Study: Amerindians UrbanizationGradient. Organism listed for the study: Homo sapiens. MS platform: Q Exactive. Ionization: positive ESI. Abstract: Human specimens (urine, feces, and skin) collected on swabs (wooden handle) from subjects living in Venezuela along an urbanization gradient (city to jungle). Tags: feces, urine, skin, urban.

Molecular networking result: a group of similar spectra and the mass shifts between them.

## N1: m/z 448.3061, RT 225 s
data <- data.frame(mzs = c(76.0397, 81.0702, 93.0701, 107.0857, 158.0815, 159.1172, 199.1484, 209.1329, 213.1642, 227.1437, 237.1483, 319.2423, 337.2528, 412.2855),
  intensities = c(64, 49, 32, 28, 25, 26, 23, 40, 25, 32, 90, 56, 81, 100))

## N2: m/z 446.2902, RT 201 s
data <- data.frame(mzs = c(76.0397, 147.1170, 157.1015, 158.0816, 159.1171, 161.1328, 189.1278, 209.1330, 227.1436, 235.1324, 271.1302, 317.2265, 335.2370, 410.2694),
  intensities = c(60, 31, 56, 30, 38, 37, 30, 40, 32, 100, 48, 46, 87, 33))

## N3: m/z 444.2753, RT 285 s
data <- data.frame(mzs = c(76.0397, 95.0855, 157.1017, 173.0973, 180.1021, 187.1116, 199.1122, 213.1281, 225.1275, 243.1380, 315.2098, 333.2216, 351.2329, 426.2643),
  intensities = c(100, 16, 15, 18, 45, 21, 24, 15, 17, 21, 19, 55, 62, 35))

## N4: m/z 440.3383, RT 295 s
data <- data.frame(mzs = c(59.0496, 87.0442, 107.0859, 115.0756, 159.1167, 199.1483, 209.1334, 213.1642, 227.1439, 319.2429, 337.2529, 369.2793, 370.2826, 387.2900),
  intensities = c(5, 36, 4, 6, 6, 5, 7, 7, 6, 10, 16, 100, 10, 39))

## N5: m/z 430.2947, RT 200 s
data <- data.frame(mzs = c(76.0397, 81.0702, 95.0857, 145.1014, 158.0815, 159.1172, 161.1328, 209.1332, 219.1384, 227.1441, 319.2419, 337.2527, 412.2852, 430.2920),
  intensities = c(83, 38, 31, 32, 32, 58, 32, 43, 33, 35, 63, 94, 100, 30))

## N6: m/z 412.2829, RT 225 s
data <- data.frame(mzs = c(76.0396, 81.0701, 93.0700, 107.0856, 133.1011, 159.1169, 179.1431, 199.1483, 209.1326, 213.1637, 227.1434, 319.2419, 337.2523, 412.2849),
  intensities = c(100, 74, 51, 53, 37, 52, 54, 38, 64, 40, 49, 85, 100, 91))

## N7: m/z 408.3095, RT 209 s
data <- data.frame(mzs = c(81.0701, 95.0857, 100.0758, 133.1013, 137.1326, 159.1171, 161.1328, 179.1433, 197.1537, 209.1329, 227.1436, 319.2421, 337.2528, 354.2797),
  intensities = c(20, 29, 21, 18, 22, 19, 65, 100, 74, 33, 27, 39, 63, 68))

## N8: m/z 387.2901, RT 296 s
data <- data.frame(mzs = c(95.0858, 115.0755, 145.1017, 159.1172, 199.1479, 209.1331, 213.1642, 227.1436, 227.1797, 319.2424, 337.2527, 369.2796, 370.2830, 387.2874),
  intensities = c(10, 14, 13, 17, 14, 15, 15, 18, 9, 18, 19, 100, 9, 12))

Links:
N1 = N5 +H2O (18.0114)
N1 = N6 +H4O2 (36.0232)
N1 = N2 +H2 (2.0160)
N1 = N7 +C2O (39.9966)
N5 = N8 +CHNO (43.0046)
N3 = N5 +O -H2 (13.9806)
N4 = N8 +H7NO2 (53.0482)

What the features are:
N1: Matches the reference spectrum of glycocholic acid. Formula C26H43NO6, ion [M+H-H2O]+, structure CC(CCC(=O)NCC(=O)O)C1CCC2C3C(O)CC4CC(O)CCC4(C)C3CC(O)C12C. Class: Lipids and lipid-like molecules / Steroids and steroid derivatives.
N5: Composition C26H40NO4+; not identified further. Class: Steroids and steroid derivatives.
N6: Fragment formulas: 337.2523 C24H33O+, 319.2419 C24H31+, 76.0396 C2H6NO2+. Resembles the [M+H-2H2O]+ spectrum of Glycoursodeoxycholic acid (CC(CCC(=O)NCC(=O)O)C1CCC2C3C(O)CC4CC(O)CCC4(C)C3CCC12C, m/z 414.3003); the precursor differs by -H2. That gives C26H38NO3+. The formula is firmer than the structure.
N2: Main product ions: 335.2370 C24H31O+, 235.1324 C14H19O3+, 76.0397 C2H6NO2+. Composition C26H40NO5+; not identified further. Class: Steroids and steroid derivatives.
N7: Likely formula C24H41NO4 ([M+H]+, ion C24H42NO4+). Class: Steroids and steroid derivatives.
N8: Composition C25H39O3+; not identified further. Class: Steroids and steroid derivatives.
N3: Composition C26H38NO5+; not identified further. Class: Steroids and steroid derivatives.
N4: Assigned ions: 387.2900 C25H39O3+, 369.2793 C25H37O2+. Tentative: Cholic Acid, Methyl Ester (C25H42O5, [M+NH4]+), COC(=O)CCC(C)C1CCC2C3C(O)CC4CC(O)CCC4(C)C3CC(O)C12C, or a close isomer. Compound class: Lipids and lipid-like molecules > Steroids and steroid derivatives.
